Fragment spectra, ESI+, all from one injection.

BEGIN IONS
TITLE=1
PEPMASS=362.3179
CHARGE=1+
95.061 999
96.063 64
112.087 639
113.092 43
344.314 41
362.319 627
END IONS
[M+H]+ of *NCCc1ncc[nH]1 with * = one 17:1 acyl chain, C22H39N3O; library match, given at the level the spectrum supports. The chain is known only by its carbons and double bonds. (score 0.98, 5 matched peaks). Elutes at 7.1 min.
Annotated peaks: 95.061: C5H7N2+; 112.087: C5H10N3+; 362.319: C22H40N3O+ (precursor)

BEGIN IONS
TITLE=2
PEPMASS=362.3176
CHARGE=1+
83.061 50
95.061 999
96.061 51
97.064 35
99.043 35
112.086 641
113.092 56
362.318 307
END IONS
Likely formula C22H39N3O ([M+H]+, ion C22H40N3O+). Likely class: Fatty Acyls. Elutes at 7.1 min.
Annotated peaks: 83.061: C4H7N2+; 95.061: C5H7N2+; 112.086: C5H10N3+; 362.318: C22H40N3O+ (precursor)

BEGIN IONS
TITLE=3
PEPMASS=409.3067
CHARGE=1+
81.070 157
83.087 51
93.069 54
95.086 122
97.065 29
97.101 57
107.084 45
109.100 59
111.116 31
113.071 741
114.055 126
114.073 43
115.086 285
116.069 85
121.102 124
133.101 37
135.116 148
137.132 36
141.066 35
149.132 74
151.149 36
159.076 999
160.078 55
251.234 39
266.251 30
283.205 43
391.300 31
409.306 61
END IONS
Level 3: related to FA 17:1 amide of asparagine, with +C2H2 (+26.0157 Da). Likely C23H40N2O4, observed as [M+H]+. The formula is firmer than the structure. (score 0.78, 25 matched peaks). Elutes at 7.3 min.
Annotated peaks: 81.070: C6H9+; 93.069: C7H9+; 95.086: C7H11+; 97.065: C6H9O+; 97.101: C7H13+; 109.100: C8H13+; 111.116: C8H15+; 113.071: C5H9N2O+; 114.055: C5H8NO2+; 121.102: C9H13+; 133.101: C10H13+; 135.116: C10H15+; 137.132: C10H17+; 149.132: C11H17+; 151.149: C11H19+; 159.076: C6H11N2O3+; 409.306: C23H41N2O4+ (precursor)

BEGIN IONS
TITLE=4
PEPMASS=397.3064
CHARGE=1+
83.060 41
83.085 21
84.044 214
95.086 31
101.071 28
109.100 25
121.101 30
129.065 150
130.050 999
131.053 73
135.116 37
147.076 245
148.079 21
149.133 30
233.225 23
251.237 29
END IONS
Composition C22H41N2O4+; not identified further. Likely class: Carboxylic acids and derivatives. Elutes at 7.3 min.
Annotated peaks: 83.060: C4H7N2+; 84.044: C4H6NO+; 129.065: C5H9N2O2+; 130.050: C5H8NO3+; 147.076: C5H11N2O3+

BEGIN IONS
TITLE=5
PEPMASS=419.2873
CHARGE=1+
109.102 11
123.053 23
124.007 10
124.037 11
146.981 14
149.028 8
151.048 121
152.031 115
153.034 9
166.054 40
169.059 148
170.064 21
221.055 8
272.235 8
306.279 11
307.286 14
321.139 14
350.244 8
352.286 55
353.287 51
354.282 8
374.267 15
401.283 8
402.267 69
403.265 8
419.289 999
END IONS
Likely formula C22H40N2O4 ([M+Na]+, ion C22H40N2NaO4+). Likely class: Carboxylic acids and derivatives. Elutes at 7.4 min.
Annotated peaks: 109.102: C8H13+; 123.053: C4H8N2NaO+; 124.037: C4H7NNaO2+; 151.048: C5H8N2NaO2+; 152.031: C5H7NNaO3+; 169.059: C5H10N2NaO3+; 306.279: C20H36NO+; 352.286: C21H38NO3+; 374.267: C21H37NNaO3+; 419.289: C22H40N2NaO4+ (precursor)

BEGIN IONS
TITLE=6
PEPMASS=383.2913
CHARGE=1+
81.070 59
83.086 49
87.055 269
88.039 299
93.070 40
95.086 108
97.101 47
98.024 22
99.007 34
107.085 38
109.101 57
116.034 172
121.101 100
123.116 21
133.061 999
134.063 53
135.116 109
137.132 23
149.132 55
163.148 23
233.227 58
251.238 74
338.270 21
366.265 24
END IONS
Composition C21H39N2O4+; not identified further. Likely class: Carboxylic acids and derivatives. Elutes at 7.4 min.
Annotated peaks: 81.070: C6H9+; 83.086: C6H11+; 87.055: C3H7N2O+; 88.039: C3H6NO2+; 95.086: C7H11+; 97.101: C7H13+; 109.101: C8H13+; 116.034: C4H6NO3+; 121.101: C9H13+; 133.061: C4H9N2O3+; 135.116: C10H15+; 149.132: C11H17+; 233.227: C17H29+; 251.238: C17H31O+

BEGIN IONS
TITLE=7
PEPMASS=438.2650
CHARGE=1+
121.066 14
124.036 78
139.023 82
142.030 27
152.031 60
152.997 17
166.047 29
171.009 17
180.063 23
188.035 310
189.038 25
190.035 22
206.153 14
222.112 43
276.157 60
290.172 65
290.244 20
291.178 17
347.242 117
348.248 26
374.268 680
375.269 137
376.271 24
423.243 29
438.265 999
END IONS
Likely formula C22H41NO4S ([M+Na]+, ion C22H41NNaO4S+). Likely class: Carboxylic acids and derivatives. Elutes at 7.4 min.
Annotated peaks: 124.036: C4H7NNaO2+; 142.030: C4H9NNaOS+; 152.031: C5H7NNaO3+; 166.047: C6H9NNaO3+; 188.035: C5H11NNaO3S+; 222.112: C12H16NO3+; 276.157: C14H23NNaO3+; 290.172: C15H25NNaO3+; 374.268: C21H37NNaO3+; 438.265: C22H41NNaO4S+ (precursor)

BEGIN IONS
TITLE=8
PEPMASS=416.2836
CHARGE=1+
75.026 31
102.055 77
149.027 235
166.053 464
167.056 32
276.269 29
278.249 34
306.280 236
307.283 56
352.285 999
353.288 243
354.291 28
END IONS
Composition C22H42NO4S+; not identified further. Likely class: Carboxylic acids and derivatives. Elutes at 7.4 min.
Annotated peaks: 102.055: C4H8NO2+; 149.027: C5H9O3S+; 166.053: C5H12NO3S+; 306.280: C20H36NO+; 352.285: C21H38NO3+

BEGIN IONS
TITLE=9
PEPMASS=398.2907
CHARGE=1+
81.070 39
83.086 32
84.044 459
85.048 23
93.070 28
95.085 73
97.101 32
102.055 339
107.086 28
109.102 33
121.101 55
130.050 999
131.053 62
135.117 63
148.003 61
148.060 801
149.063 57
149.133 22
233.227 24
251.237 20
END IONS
Composition C22H40NO5+; not identified further. Likely class: Carboxylic acids and derivatives. Elutes at 7.6 min.
Annotated peaks: 84.044: C4H6NO+; 95.085: C7H11+; 102.055: C4H8NO2+; 121.101: C9H13+; 130.050: C5H8NO3+; 135.117: C10H15+; 148.060: C5H10NO4+

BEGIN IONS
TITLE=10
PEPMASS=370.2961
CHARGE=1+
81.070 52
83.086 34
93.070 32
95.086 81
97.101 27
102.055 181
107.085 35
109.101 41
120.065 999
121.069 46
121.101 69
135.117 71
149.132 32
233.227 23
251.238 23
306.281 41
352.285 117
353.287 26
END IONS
Composition C21H40NO4+; not identified further. Likely class: Carboxylic acids and derivatives. Elutes at 7.6 min.
Annotated peaks: 81.070: C6H9+; 95.086: C7H11+; 102.055: C4H8NO2+; 109.101: C8H13+; 120.065: C4H10NO3+; 121.101: C9H13+; 135.117: C10H15+; 352.285: C21H38NO3+

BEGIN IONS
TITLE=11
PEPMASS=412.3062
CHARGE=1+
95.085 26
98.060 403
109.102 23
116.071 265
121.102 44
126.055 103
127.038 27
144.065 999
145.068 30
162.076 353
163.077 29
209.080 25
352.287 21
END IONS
Composition C23H42NO5+; not identified further. Likely class: Fatty Acyls. Elutes at 7.7 min.
Annotated peaks: 98.060: C5H8NO+; 116.071: C5H10NO2+; 126.055: C6H8NO2+; 144.065: C6H10NO3+; 162.076: C6H12NO4+

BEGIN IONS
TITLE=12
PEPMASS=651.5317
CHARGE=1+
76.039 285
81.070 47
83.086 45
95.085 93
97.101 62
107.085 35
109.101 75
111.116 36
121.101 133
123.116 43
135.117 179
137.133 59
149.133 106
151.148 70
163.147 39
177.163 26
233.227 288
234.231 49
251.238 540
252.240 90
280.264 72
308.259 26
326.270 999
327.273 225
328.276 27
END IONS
Composition C38H71N2O6+; not identified further. Likely class: Carboxylic acids and derivatives. Elutes at 7.9 min.
Annotated peaks: 76.039: C2H6NO2+; 81.070: C6H9+; 83.086: C6H11+; 95.085: C7H11+; 97.101: C7H13+; 109.101: C8H13+; 121.101: C9H13+; 123.116: C9H15+; 135.117: C10H15+; 137.133: C10H17+; 149.133: C11H17+; 151.148: C11H19+; 233.227: C17H29+; 251.238: C17H31O+; 280.264: C18H34NO+; 326.270: C19H36NO3+

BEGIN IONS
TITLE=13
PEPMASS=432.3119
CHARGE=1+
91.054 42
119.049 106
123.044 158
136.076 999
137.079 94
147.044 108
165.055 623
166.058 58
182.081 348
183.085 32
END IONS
Composition C26H42NO4+; not identified further. Likely class: Carboxylic acids and derivatives. Elutes at 8.0 min.
Annotated peaks: 91.054: C7H7+; 119.049: C8H7O+; 123.044: C7H7O2+; 136.076: C8H10NO+; 147.044: C9H7O2+; 165.055: C9H9O3+; 182.081: C9H12NO3+

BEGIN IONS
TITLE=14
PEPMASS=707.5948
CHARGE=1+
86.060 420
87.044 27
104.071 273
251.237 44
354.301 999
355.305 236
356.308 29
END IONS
Composition C42H79N2O6+; not identified further. Elutes at 8.0 min.
Annotated peaks: 86.060: C4H8NO+; 104.071: C4H10NO2+; 251.237: C17H31O+; 354.301: C21H40NO3+

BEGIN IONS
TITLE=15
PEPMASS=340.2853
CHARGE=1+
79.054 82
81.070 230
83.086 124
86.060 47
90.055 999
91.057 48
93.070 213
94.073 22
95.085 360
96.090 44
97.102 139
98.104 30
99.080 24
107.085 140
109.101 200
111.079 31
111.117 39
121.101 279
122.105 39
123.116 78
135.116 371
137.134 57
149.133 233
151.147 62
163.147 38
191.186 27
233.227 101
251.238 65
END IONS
Composition C20H38NO3+; not identified further. Likely class: Carboxylic acids and derivatives. May be an in-source fragment. Elutes at 8.1 min.
Annotated peaks: 79.054: C6H7+; 81.070: C6H9+; 83.086: C6H11+; 86.060: C4H8NO+; 90.055: C3H8NO2+; 93.070: C7H9+; 95.085: C7H11+; 107.085: C8H11+; 109.101: C8H13+; 121.101: C9H13+; 123.116: C9H15+; 135.116: C10H15+; 149.133: C11H17+; 151.147: C11H19+; 233.227: C17H29+

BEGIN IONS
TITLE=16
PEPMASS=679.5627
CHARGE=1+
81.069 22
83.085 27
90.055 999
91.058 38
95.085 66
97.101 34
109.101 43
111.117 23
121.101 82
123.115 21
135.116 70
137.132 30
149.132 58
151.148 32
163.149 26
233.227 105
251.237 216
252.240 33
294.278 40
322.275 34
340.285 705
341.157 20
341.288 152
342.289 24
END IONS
Composition C40H75N2O6+; not identified further. Likely class: Carboxylic acids and derivatives. Elutes at 8.1 min.
Annotated peaks: 90.055: C3H8NO2+; 95.085: C7H11+; 109.101: C8H13+; 121.101: C9H13+; 135.116: C10H15+; 149.132: C11H17+; 233.227: C17H29+; 251.237: C17H31O+; 294.278: C19H36NO+; 340.285: C20H38NO3+

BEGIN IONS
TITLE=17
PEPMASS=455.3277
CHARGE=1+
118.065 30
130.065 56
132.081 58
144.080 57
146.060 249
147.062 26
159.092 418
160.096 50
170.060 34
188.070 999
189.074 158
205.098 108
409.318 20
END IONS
Composition C28H43N2O3+; not identified further. Likely class: Carboxylic acids and derivatives. Elutes at 8.4 min.
Annotated peaks: 130.065: C9H8N+; 132.081: C9H10N+; 144.080: C10H10N+; 146.060: C9H8NO+; 159.092: C10H11N2+; 188.070: C11H10NO2+

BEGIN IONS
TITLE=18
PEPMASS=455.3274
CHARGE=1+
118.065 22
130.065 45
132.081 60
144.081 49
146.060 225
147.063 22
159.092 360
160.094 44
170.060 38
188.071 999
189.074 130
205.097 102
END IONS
Composition C28H43N2O3+; not identified further. Likely class: Carboxylic acids and derivatives. Elutes at 8.5 min.
Annotated peaks: 130.065: C9H8N+; 132.081: C9H10N+; 144.081: C10H10N+; 146.060: C9H8NO+; 159.092: C10H11N2+; 188.071: C11H10NO2+; 205.097: C11H13N2O2+

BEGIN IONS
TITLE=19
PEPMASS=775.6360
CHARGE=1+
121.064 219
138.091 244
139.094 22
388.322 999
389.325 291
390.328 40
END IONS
Composition C50H83N2O4+; not identified further. Likely class: Phenols. Elutes at 8.5 min.
Annotated peaks: 121.064: C8H9O+; 138.091: C8H12NO+; 388.322: C25H42NO2+

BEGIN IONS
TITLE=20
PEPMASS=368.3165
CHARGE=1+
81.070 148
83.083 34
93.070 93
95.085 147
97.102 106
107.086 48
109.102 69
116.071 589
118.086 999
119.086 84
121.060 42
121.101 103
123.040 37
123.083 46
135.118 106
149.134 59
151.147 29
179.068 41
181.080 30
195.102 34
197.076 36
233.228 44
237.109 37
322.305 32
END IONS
Composition C22H42NO3+; not identified further. Likely class: Carboxylic acids and derivatives. Elutes at 8.5 min.
Annotated peaks: 81.070: C6H9+; 93.070: C7H9+; 95.085: C7H11+; 107.086: C8H11+; 109.102: C8H13+; 116.071: C5H10NO2+; 118.086: C5H12NO2+; 119.086: C9H11+; 121.101: C9H13+

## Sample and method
MS platform: maXis
Method: LC-MS/MS positive mode, maXis Q-ToF
Run type: standard
Material: synthetic N-acyl amide mixture from C17:1 fatty acid
Data set: Synthetic mixtures of acyl amides
